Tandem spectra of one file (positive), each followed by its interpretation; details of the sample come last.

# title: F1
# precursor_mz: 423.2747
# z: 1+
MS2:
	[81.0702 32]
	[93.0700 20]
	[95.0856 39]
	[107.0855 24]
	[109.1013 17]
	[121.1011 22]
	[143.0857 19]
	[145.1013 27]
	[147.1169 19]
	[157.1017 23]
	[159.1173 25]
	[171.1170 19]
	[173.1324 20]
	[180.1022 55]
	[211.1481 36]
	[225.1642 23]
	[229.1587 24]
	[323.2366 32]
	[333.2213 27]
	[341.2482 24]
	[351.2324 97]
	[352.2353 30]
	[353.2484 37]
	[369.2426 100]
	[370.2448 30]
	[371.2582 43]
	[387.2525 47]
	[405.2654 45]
Ion C24H39O6+, likely [M+H]+ of C24H38O6; structure open. (p = 0.93). RT 201 s.
Structure candidates for C24H38O6 [M+H]+, most likely first: CC(CCC(=O)O)C1CCC2C3C(O)CC4CC(O)CCC4(C)C3C(=O)C(O)C12C 14%; CC(CCC(=O)O)C1CCC2C3C(=O)C(O)C4CC(O)CCC4(C)C3CC(O)C12C 9%; other 77%
Peak formulas, by exact mass: 405.2654 C24H37O5+ (loss of H2O); 387.2525 C24H35O4+ (loss of 2 H2O); 369.2426 C24H33O3+ (loss of 3 H2O); 351.2324 C24H31O2+ (loss of H8O4); 341.2482 C23H33O2+ (loss of CH6O4); 333.2213 C24H29O+ (loss of H10O5); 323.2366 C23H31O+ (loss of CH8O5); 229.1587 C16H21O+ (loss of C8H18O5); 225.1642 C17H21+ (loss of C7H18O6); 211.1481 C16H19+; 173.1324 C13H17+; 171.1170 C13H15+; 159.1173 C12H15+; 157.1017 C12H13+; 147.1169 C11H15+; 145.1013 C11H13+; 143.0857 C11H11+; 121.1011 C9H13+; 109.1013 C8H13+; 107.0855 C8H11+; 95.0856 C7H11+; 93.0700 C7H9+; 81.0702 C6H9+

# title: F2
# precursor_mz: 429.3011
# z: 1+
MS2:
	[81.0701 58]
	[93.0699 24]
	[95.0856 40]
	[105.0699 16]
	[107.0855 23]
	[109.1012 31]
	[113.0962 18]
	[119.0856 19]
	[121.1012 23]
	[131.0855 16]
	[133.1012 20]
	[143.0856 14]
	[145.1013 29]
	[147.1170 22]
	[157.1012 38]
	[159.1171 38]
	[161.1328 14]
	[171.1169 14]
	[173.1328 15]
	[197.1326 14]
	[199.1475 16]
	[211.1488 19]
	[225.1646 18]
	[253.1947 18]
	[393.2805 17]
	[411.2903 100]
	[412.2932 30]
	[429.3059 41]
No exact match. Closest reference: Gitoxigenin, CC12CCC(O)CC1CCC1C2CCC2(C)C(C3=CC(=O)OC3)C(O)CC12O ([M+H-H2O]+ 373.2373), shifted by +56.0626 (+C4H8). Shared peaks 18, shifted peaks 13. That gives C27H41O4+. The scaffold is a hypothesis. RT 201 s.
Peak formulas, by exact mass: 411.2903 C27H39O3+ (loss of H2O); 393.2805 C27H37O2+ (loss of 2 H2O); 253.1947 C19H25+ (loss of C8H16O4); 225.1646 C17H21+; 211.1488 C16H19+; 199.1475 C15H19+; 197.1326 C15H17+; 173.1328 C13H17+; 171.1169 C13H15+; 161.1328 C12H17+; 159.1171 C12H15+; 157.1012 C12H13+; 147.1170 C11H15+; 145.1013 C11H13+; 143.0856 C11H11+; 133.1012 C10H13+; 131.0855 C10H11+; 121.1012 C9H13+; 119.0856 C9H11+; 109.1012 C8H13+; 107.0855 C8H11+; 105.0699 C8H9+; 95.0856 C7H11+; 93.0699 C7H9+; 81.0701 C6H9+

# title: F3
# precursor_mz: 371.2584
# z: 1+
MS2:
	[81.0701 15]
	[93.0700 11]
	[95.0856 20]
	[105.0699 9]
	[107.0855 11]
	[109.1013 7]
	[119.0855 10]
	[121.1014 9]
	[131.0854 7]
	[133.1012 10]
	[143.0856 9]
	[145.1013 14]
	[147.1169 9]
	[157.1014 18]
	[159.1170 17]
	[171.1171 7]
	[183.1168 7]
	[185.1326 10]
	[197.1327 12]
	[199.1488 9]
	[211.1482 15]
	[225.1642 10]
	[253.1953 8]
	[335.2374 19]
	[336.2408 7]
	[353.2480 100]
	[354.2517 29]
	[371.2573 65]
Ion formula C24H35O3+; adduct and structure open. May be an in-source fragment. (p = 1.00). RT 202 s.
Peak formulas, by exact mass: 371.2573 C24H35O3+ precursor; 353.2480 C24H33O2+ (loss of H2O); 335.2374 C24H31O+ (loss of 2 H2O); 253.1953 C19H25+ (loss of C5H10O3); 225.1642 C17H21+ (loss of C7H14O3); 211.1482 C16H19+ (loss of C8H16O3); 199.1488 C15H19+ (loss of C9H16O3); 197.1327 C15H17+ (loss of C9H18O3); 185.1326 C14H17+ (loss of C10H18O3); 183.1168 C14H15+ (loss of C10H20O3); 171.1171 C13H15+; 159.1170 C12H15+; 157.1014 C12H13+; 147.1169 C11H15+; 145.1013 C11H13+; 143.0856 C11H11+; 133.1012 C10H13+; 131.0854 C10H11+; 121.1014 C9H13+; 119.0855 C9H11+; 109.1013 C8H13+; 107.0855 C8H11+; 105.0699 C8H9+; 95.0856 C7H11+; 93.0700 C7H9+; 81.0701 C6H9+

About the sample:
Source: Rattus norvegicus
Instrument: Q Exactive
Study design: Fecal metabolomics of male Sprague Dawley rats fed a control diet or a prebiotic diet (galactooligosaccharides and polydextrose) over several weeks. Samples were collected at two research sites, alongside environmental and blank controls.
Material: feces
Study: ONR RatStudy
Keywords: Sleep Deprivation
